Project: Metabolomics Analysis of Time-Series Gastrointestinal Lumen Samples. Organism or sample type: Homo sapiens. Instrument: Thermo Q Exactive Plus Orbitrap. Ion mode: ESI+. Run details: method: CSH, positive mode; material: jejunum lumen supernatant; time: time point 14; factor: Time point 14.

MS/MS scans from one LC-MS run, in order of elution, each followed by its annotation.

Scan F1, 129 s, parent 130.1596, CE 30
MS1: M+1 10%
	130.160:100 C8H20N+ precursor
	88.112:74 C5H14N+
	74.097:4 C4H12N+
Result: Composition C8H20N+; not identified further. Likely class: Organonitrogen compounds.

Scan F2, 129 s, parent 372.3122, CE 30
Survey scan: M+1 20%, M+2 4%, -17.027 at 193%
	263.238:100 C18H31O+
	245.227:81 C18H29+
	81.070:79 C6H9+
	337.275:77 C21H37O3+
	95.086:62 C7H11+
	109.102:50 C8H13+
	123.117:24 C9H15+
	149.133:24 C11H17+
	121.101:21 C9H13+
	83.086:21 C6H11+
Result: Composition C21H42NO4+; not identified further.

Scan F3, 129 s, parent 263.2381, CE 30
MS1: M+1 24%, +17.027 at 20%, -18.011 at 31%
	263.238:100 C18H31O+ precursor
	95.086:67 C7H11+
	81.070:66 C6H9+
	245.227:46 C18H29+
	109.102:41 C8H13+
	123.117:22 C9H15+
	121.101:17 C9H13+
	83.086:16 C6H11+
	175.149:13 C13H19+
	93.071:10 C7H9+
Result: Composition C18H31O+; not identified further.

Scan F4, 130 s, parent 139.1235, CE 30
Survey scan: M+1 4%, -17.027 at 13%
	139.123:100 C8H15N2+ precursor
	111.092:8 C6H11N2+
	98.097:5 C6H12N+
	97.077:3 C5H9N2+
	110.084:3
Result: Composition C8H15N2+; not identified further.

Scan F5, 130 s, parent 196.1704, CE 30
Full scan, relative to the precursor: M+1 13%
	196.170:100 C12H22NO+ precursor
	95.086:1 C7H11+
	84.045:1 C4H6NO+
	81.070:1 C6H9+
Result: Composition C12H22NO+; not identified further.

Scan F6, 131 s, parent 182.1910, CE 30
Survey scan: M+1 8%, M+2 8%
	182.191:100 C12H24N+ precursor
	100.113:10 C6H14N+
	83.086:4 C6H11+
	139.123:3
Result: Composition C12H24N+; not identified further.

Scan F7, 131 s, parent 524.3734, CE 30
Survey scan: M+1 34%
	184.074:100 C5H15NO4P+
	104.107:81 C5H14NO+
	524.373:46 C26H55NO7P+ precursor
	86.097:14 C5H12N+
	506.363:10 C26H53NO6P+
	125.000:6 C2H6O4P+
	341.307:3
Result: Level 3: LPC 18:0 | C26H54NO7P | [M+H]+.

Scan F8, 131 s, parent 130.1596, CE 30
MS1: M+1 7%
	130.160:100 C8H20N+ precursor
	88.112:73 C5H14N+
	74.097:4 C4H12N+
Result: Composition C8H20N+; not identified further.

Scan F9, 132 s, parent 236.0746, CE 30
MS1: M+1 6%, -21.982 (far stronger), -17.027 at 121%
	219.048:100 C12H11O2S+
	104.071:53
	141.001:26 C6H5O2S+
	236.072:7
	149.093:6
	133.106:5
	81.944:5
Result: Composition C12H14NO2S+; not identified further. Another ion of the same compound would help confirm this.

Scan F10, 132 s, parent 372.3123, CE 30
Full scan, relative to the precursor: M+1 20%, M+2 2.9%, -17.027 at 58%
	263.238:100 C18H31O+
	95.086:76 C7H11+
	245.227:73 C18H29+
	81.070:63 C6H9+
	337.275:51 C21H37O3+
	109.102:47 C8H13+
	123.118:30 C9H15+
	121.102:26 C9H13+
	83.086:23 C6H11+
	175.149:19 C13H19+
Result: C21H38O4, seen as [M+NH4]+: MG 18:2.

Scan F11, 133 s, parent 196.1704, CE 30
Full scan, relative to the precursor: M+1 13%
	196.170:100 C12H22NO+ precursor
	84.045:1 C4H6NO+
	95.086:1 C7H11+
	81.070:1 C6H9+
Result: Composition C12H22NO+; not identified further.

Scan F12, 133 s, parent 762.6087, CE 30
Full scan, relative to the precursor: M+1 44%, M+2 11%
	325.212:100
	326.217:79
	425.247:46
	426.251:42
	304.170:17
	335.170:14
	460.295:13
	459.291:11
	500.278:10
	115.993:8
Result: Not annotated.

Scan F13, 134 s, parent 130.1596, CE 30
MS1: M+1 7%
	130.160:100 C8H20N+ precursor
	88.112:77 C5H14N+
	74.097:4 C4H12N+
Result: Composition C8H20N+; not identified further.

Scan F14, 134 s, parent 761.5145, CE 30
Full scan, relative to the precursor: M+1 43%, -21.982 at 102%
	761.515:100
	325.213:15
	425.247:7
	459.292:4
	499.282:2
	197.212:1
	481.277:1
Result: Unknown.

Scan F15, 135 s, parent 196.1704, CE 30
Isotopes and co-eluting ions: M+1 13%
	196.170:100 C12H22NO+ precursor
	81.070:1 C6H9+
	84.045:1 C4H6NO+
	95.086:1 C7H11+
Result: Composition C12H22NO+; not identified further.

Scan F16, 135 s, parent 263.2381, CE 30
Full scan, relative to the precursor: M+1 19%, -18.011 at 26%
	263.238:100 C18H31O+ precursor
	81.070:55 C6H9+
	95.086:54 C7H11+
	245.227:41 C18H29+
	109.102:40 C8H13+
	123.117:21 C9H15+
	121.102:15 C9H13+
	161.133:12 C12H17+
	133.102:12 C10H13+
	83.086:10 C6H11+
Result: Composition C18H31O+; not identified further. Likely class: Fatty Acyls. Possibly an in-source product of F10.

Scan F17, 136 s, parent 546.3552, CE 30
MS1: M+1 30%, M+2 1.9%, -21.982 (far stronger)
	104.107:100 C5H14NO+
	487.282:84 C23H45NaO7P+
	546.355:42 C26H54NNaO7P+ precursor
	146.982:20 C2H5NaO4P+
	86.097:16 C5H12N+
	341.307:13 C21H41O3+
Result: [M+Na]+ of LPC 18:0, C26H54NO7P; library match, given at the level the spectrum supports. The spectrum gives chain length, not branching or attachment site.

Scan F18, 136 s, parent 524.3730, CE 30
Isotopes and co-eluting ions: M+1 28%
	184.074:100 C5H15NO4P+
	104.107:82 C5H14NO+
	524.373:50 C26H55NO7P+ precursor
	86.097:13 C5H12N+
	506.362:11 C26H53NO6P+
	125.001:4 C2H6O4P+
	341.307:3
Result: LPC 18:0, C26H54NO7P, [M+H]+; lysophosphatidylcholine by its class-specific fragments.

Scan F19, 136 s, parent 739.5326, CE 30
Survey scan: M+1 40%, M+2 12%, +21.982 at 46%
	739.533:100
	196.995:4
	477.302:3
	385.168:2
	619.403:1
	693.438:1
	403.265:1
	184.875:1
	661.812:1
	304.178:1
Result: No confident match or formula.

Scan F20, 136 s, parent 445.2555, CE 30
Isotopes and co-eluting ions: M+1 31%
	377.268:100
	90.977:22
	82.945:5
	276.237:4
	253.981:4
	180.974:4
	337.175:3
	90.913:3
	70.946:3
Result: No annotation.

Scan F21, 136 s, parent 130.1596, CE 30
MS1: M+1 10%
	130.160:100 C8H20N+ precursor
	88.112:74 C5H14N+
	74.097:4 C4H12N+
	86.097:3 C5H12N+
Result: Composition C8H20N+; not identified further.

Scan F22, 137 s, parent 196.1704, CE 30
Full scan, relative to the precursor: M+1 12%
	196.170:100 C12H22NO+ precursor
	84.045:1 C4H6NO+
	95.086:1 C7H11+
	81.070:1 C6H9+
Result: Composition C12H22NO+; not identified further.

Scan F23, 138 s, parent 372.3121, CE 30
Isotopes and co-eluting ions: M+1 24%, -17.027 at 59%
	263.238:100 C18H31O+
	245.227:72 C18H29+
	95.086:61 C7H11+
	81.070:34 C6H9+
	123.117:26 C9H15+
	109.101:26 C8H13+
	175.149:20 C13H19+
	137.133:20 C10H17+
	337.276:17
	83.086:15 C6H11+
Result: Composition C21H42NO4+; not identified further.

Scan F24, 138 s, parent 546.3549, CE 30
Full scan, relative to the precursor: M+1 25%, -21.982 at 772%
	104.107:100 C5H14NO+
	487.280:82 C23H45NaO7P+
	546.355:43 C26H54NNaO7P+ precursor
	86.097:22 C5H12N+
	146.982:19 C2H5NaO4P+
	341.306:4 C21H41O3+
	138.171:4
	329.406:4
	138.852:4
	140.000:3
Result: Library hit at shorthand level: LPC 18:0 | C26H54NO7P | [M+Na]+. The spectrum gives chain length, not branching or attachment site.

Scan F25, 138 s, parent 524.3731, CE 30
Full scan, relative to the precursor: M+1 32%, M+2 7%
	184.074:100 C5H15NO4P+
	104.107:82 C5H14NO+
	524.373:46 C26H55NO7P+ precursor
	86.097:15 C5H12N+
	506.361:11 C26H53NO6P+
	125.000:5 C2H6O4P+
	341.305:3
Result: LPC 18:0, C26H54NO7P, [M+H]+; lysophosphatidylcholine by its class-specific fragments. The spectrum gives chain length, not branching or attachment site.

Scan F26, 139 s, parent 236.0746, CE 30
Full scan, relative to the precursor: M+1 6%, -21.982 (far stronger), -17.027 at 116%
	219.048:100 C12H11O2S+
	104.071:72
	141.001:30 C6H5O2S+
	171.121:12
	133.105:8
	95.049:7 C6H7O+
	138.098:6
	188.147:6
	202.019:6
Result: Composition C12H14NO2S+; not identified further. Another ion of the same compound would help confirm this.

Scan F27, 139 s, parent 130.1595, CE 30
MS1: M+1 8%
	130.159:100 C8H20N+ precursor
	88.112:76 C5H14N+
	74.097:4 C4H12N+
Result: Composition C8H20N+; not identified further.

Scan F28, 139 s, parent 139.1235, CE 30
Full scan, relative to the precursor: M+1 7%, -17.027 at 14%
	139.123:100 C8H15N2+ precursor
	111.092:9 C6H11N2+
	98.097:6 C6H12N+
	97.076:3 C5H9N2+
	110.084:2
	96.975:2
Result: Composition C8H15N2+; not identified further.

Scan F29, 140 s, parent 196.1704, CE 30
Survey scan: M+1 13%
	196.170:100 C12H22NO+ precursor
	81.070:1 C6H9+
	84.045:1 C4H6NO+
	95.086:1 C7H11+
Result: Composition C12H22NO+; not identified further.

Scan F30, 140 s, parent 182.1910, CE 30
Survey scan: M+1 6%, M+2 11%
	182.191:100 C12H24N+ precursor
	100.112:10 C6H14N+
	83.086:6 C6H11+
	139.123:4
	75.892:1
Result: Composition C12H24N+; not identified further.

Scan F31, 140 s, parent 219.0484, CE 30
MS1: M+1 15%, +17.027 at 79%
	219.048:100 C12H11O2S+ precursor
	141.001:94 C6H5O2S+
	95.049:69 C6H7O+
	105.045:22
	82.945:20
	90.977:4
	89.060:4
	77.039:3
Result: Composition C12H11O2S+; not identified further.

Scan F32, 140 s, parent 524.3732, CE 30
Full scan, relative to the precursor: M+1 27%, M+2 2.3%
	184.074:100 C5H15NO4P+
	104.107:75 C5H14NO+
	524.373:46 C26H55NO7P+ precursor
	86.097:15 C5H12N+
	506.360:11
	125.000:5 C2H6O4P+
Result: Level 3: LPC 18:0 | C26H54NO7P | [M+H]+.

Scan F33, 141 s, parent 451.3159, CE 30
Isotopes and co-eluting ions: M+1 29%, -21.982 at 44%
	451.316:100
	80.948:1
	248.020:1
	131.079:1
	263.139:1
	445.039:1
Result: Not annotated.

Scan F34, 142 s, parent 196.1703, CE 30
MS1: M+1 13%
	196.170:100 C12H22NO+ precursor
	95.086:1 C7H11+
	84.045:1 C4H6NO+
	81.070:1 C6H9+
	178.160:1 C12H20N+
Result: Composition C12H22NO+; not identified further.

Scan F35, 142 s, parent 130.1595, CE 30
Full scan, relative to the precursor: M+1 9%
	130.160:100 C8H20N+ precursor
	88.112:77 C5H14N+
	74.097:4 C4H12N+
	86.096:3 C5H12N+
Result: Composition C8H20N+; not identified further.

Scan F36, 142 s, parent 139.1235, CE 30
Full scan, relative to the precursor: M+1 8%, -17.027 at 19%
	139.123:100 C8H15N2+ precursor
	111.092:9 C6H11N2+
	98.097:5 C6H12N+
	110.084:5
	97.076:3 C5H9N2+
	70.065:2 C4H8N+
Result: Composition C8H15N2+; not identified further.

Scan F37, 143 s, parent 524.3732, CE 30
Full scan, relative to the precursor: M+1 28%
	184.074:100 C5H15NO4P+
	104.107:80 C5H14NO+
	524.373:47 C26H55NO7P+ precursor
	86.097:17 C5H12N+
	506.360:10
	497.230:3
	455.702:2
	493.971:2
	262.925:2
	368.934:2
Result: [M+H]+ of LPC 18:0, C26H54NO7P (rule-based lipid annotation).

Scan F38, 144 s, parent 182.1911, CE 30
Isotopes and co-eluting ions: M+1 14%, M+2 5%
	182.191:100 C12H24N+ precursor
	100.112:13 C6H14N+
	83.086:7 C6H11+
	139.124:4
Result: Composition C12H24N+; not identified further.
